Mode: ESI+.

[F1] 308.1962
308.197/1000 = precursor | 84.081/384 = C5H10N+ | 130.087/226 = C6H12NO2+ (C10H14N2O lost) | 137.108/212 = C8H13N2+ (C8H13NO3 lost) | 126.091/178 = C7H12NO+ (C9H14N2O2 lost) | 86.097/61 = C5H12N+ | 139.076/60 = C8H11O2+ (C8H15N3O lost) | 113.060/58 = C6H9O2+ (C10H17N3O lost) | 261.160/49 = C15H21N2O2+ (CH5NO lost) | 123.081/48 | 97.065/48 = C6H9O+ | 172.097/46 = C8H14NO3+ (C8H12N2 lost) | 111.979/41 | 302.216/39
-> The ion is C16H26N3O3+. Class: Carboxylic acids and derivatives. Confidence 1.00. RT 0.8 min.
Chance of each structure for C16H25N3O3 [M+H]+: 0.09 CC(=O)NC(CCCCn1c(C)nc2c1CCCC2)C(=O)O (in silico); 0.04 CC(=O)NC(CCCCn1ccnc1C1CCCC1)C(=O)O (in silico); 0.87 not listed

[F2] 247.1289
86.097/1000 = C5H12N+ (C5H7NO5 lost) | 201.124/722 = C9H17N2O3+ (CH2O2 lost) | 132.102/419 = C6H14NO2+ (C4H5NO3 lost) | 70.029/284 = C3H4NO+ (C7H15NO4 lost) | 224.927/249 | 247.129/228 = precursor | 74.024/175 = C2H4NO2+ (C8H15NO3 lost) | 88.040/125 = C3H6NO2+ (C7H13NO3 lost) | 185.081/119 = C9H13O4+ (CH6N2O lost) | 202.128/101 | 87.100/82 | 111.044/70 = C6H7O2+ (C4H12N2O3 lost) | 167.070/68 = C9H11O3+ (CH8N2O2 lost) | 155.118/66 = C8H15N2O+ (C2H4O4 lost)
-> C10H19N2O5+; most likely C10H18N2O5 as [M+H]+. No structure assigned. Confidence 0.94. RT 0.9 min.
Chance of each structure for C10H18N2O5 [M+H]+: 0.43 beta-Aspartylleucine, CC(C)CC(NC(=O)CC(N)C(=O)O)C(=O)O; 0.03 Asp-Ile, CCC(C)C(NC(=O)C(N)CC(=O)O)C(=O)O; 0.54 not listed

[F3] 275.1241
72.081/1000 = C4H10N+ | 118.086/422 = C5H12NO2+ (C6H7NO4 lost) | 88.039/284 = C3H6NO2+ (C8H13NO4 lost) | 158.045/215 = C6H8NO4+ (C5H11NO2 lost) | 187.109/182 = C8H15N2O3+ (C3H4O3 lost) | 195.102/150 | 109.065/143 = C7H9O+ (C4H10N2O5 lost) | 70.029/140 = C3H4NO+ | 201.077/139 = C9H13O5+ (C2H6N2O lost) | 241.107/137 | 141.103/119 = C7H13N2O+ (C4H6O5 lost) | 253.881/119 | 153.092/115 = C9H13O2+ (C2H6N2O4 lost) | 74.097/101 = C4H12N+
-> C11H19N2O6+; most likely C11H18N2O6 as [M+H]+. No structure assigned. Confidence 0.99. RT 0.9 min.
Chance of each structure for C11H18N2O6 [M+H]+: 0.13 CC(=O)NC(CC(=O)O)C(=O)NC(C(=O)O)C(C)C (in silico); 0.04 CCCC(NC(=O)C(CC(=O)O)NC(C)=O)C(=O)O; 0.83 not listed

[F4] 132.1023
86.097/1000 = C5H12N+ (CH2O2 lost) | 72.937/358 | 113.964/273 | 90.948/122 | 122.020/98 | 90.903/89 | 87.100/56 | 132.102/52 = precursor | 69.070/47 = C5H9+ (CH5NO2 lost) | 113.060/47
-> The ion is C6H14NO2+. Class: Carboxylic acids and derivatives. May be an in-source fragment. Confidence 1.00. RT 0.9 min.

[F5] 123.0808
123.081/1000 | 95.086/661 = C7H11+ (CO lost) | 67.055/273 = C5H7+ (C3H4O lost) | 79.018/185 = C5H3O+ (C3H8 lost) | 96.045/149 | 100.025/130 | 88.023/114 | 79.055/104 = C6H7+ (C2H4O lost) | 95.049/93 = C6H7O+ (C2H4 lost) | 96.081/80 | 81.070/77 = C6H9+ (C2H2O lost) | 97.065/76 = C6H9O+ (C2H2 lost) | 112.040/73 | 68.050/66
-> The ion is C8H11O+. Confidence 1.00. RT 0.9 min.

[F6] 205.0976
188.071/1000 = C11H10NO2+ (NH3 lost) | 146.060/750 = C9H8NO+ (C2H5NO lost) | 189.074/133 | 144.081/116 = C10H10N+ (CH3NO2 lost) | 159.092/81 = C10H11N2+ (CH2O2 lost) | 147.064/72 | 118.065/70 = C8H8N+ (C3H5NO2 lost) | 132.081/42 = C9H10N+ (C2H3NO2 lost)
-> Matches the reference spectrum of Tryptophan. Formula C11H12N2O2, ion [M+H]+, structure NC(Cc1c[nH]c2ccccc12)C(=O)O. The spectrum does not separate it from O=C(O)CNCc1c[nH]c2ccccc12. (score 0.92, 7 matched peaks). RT 1.0 min.

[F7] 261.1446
86.097/1000 = C5H12N+ (C6H9NO5 lost) | 132.102/681 = C6H14NO2+ (C5H7NO3 lost) | 84.045/277 = C4H6NO+ (C7H15NO4 lost) | 261.145/200 = precursor | 130.050/169 = C5H8NO3+ (C6H13NO2 lost) | 198.113/144 = C10H16NO3+ (CH5NO2 lost) | 244.118/134 = C11H18NO5+ (NH3 lost) | 97.065/91 | 133.106/56 | 121.065/45 | 123.081/41 | 109.065/41
-> Tentative: gamma-Glutamylleucine (C11H20N2O5, [M+H]+), CC(C)CC(N=C(O)CCC(N)C(=O)O)C(=O)O, or a close isomer. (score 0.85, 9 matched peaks). RT 1.1 min.

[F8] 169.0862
109.065/1000 = C7H9O+ (C2H4O2 lost) | 81.070/410 = C6H9+ (C3H4O3 lost) | 123.081/394 | 111.044/130 = C6H7O2+ (C3H6O lost) | 110.068/78 | 169.086/58 = precursor | 79.054/55 = C6H7+ (C3H6O3 lost)
-> Level 3: related to the [M+H]+ ion of 4-hydroxy-3-methylbenzoic acid, Cc1cc(C(=O)O)ccc1O, with +CH4 (+16.0313 Da). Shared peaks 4, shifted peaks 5. So [M+H]+ of C9H12O3. Treat the relationship as a lead only. RT 1.1 min.

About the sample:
Species: Mus musculus
MS platform: Q Exactive
Preparation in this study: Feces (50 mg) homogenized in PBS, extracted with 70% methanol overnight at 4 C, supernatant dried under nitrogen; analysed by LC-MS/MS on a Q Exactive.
Material: feces
Treatment: mono-colonized with Bacteroides fragilis
Study: Mono-Colonized GF Reporter Mice
Repository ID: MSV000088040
